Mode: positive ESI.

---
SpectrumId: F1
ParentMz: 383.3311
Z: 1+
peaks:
  383.331: 9999  # precursor
  338.342: 961
  247.243: 596  # C18H31+
  163.148: 367  # C12H19+
  149.133: 467  # C11H17+
  135.117: 538  # C10H15+
  109.102: 776  # C8H13+
  107.086: 458  # C8H11+
  97.101: 565  # C7H13+
  95.086: 1012  # C7H11+
  83.086: 588  # C6H11+
  81.070: 1708  # C6H9+
  69.070: 405  # C5H9+
  57.070: 496  # C4H9+
Call: Composition C27H43O+; not identified further. tR 402 s.
Structure candidates for C27H42O [M+H]+, most likely first: 3,5-cholestadien-7-one, CC(C)CCCC(C)C1CCC2C3C(=O)C=C4C=CCCC4(C)C3CCC12C: 32%; CC(C)CCCC(C)C1CCC2C3C=CC4CC(=O)C=CC4(C)C3CCC12C: 10%; none of these: 58%

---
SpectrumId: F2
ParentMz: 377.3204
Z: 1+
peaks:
  377.321: 9999  # precursor
  253.195: 713  # C19H25+
  171.117: 1401  # C13H15+
  159.117: 5312  # C12H15+
  158.105: 821
  157.101: 7275  # C12H13+
  149.133: 933  # C11H17+
  107.086: 937  # C8H11+
  95.086: 754  # C7H11+
  93.070: 705  # C7H9+
  83.086: 1305  # C6H11+
  81.070: 1042  # C6H9+
  69.070: 4680  # C5H9+
  57.070: 1299  # C4H9+
Call: Composition C28H41+; not identified further. tR 409 s.
Structure candidates for C28H44O2 [M+H-2H2O]+, most likely first: CC1=C(C=CC2=CCCC3(C)C2CCC3C(C)C=CC(C)C(C)C)CC(O)CC1O: 6%; CC(C)C(C)C=CC(C)C1CCC2C3=C(CCC21C)C1(C)CCC(O)CC1(O)C=C3 (in silico): 5%; none of these: 89%

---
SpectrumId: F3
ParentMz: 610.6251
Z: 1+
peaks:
  566.571: 984
  565.567: 1885  # C36H73N2O2+ (loss of C2H7N)
  339.289: 544
  327.337: 2032  # C20H43N2O+
  311.314: 2049
  310.311: 8193  # C20H40NO+
  309.326: 3183  # C20H41N2+
  299.306: 2391  # C18H39N2O+
  283.283: 1957
  282.279: 9999  # C18H36NO+
  281.295: 3281  # C18H37N2+
  145.086: 767
  81.070: 478  # C6H9+
  74.097: 3073  # C4H12N+
Call: Composition C38H80N3O2+; not identified further. This ion alone may not settle the call. tR 417 s.

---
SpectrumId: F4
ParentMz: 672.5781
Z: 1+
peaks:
  300.262: 2400
  299.258: 9999  # C18H35O3+
  225.222: 1373  # C15H29O+
  123.117: 973  # C9H15+
  109.102: 1302  # C8H13+
  95.086: 2484  # C7H11+
  85.101: 984  # C6H13+
  83.086: 884  # C6H11+
  81.070: 1625  # C6H9+
  71.086: 1722  # C5H11+
  69.070: 1054  # C5H9+
  59.050: 1288  # C3H7O+
  57.070: 1676  # C4H9+
  57.034: 871  # C3H5O+
Call: Precursor ion composition C39H78NO7+; no structure assigned. tR 423 s.

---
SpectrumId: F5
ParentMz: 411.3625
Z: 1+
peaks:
  411.363: 9999  # precursor
  163.148: 871  # C12H19+
  149.133: 588  # C11H17+
  135.117: 704  # C10H15+
  109.065: 2226  # C7H9O+
  97.101: 1171  # C7H13+
  97.065: 3437  # C6H9O+
  95.086: 845  # C7H11+
  83.086: 8056  # C6H11+
  81.070: 2451  # C6H9+
  71.086: 637  # C5H11+
  69.070: 2990  # C5H9+
  57.070: 1910  # C4H9+
  55.055: 1117  # C4H7+
Call: Composition C29H47O+; not identified further. Likely class: Steroids and steroid derivatives. tR 433 s.

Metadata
Organism or sample type: Mus musculus
MS platform: Q-Exactive
Study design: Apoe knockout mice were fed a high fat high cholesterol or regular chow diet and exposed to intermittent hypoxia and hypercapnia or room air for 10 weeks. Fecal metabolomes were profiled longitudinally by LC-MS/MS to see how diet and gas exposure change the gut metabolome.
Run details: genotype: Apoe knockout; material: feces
Data set: ApoEKO IHC mousegut
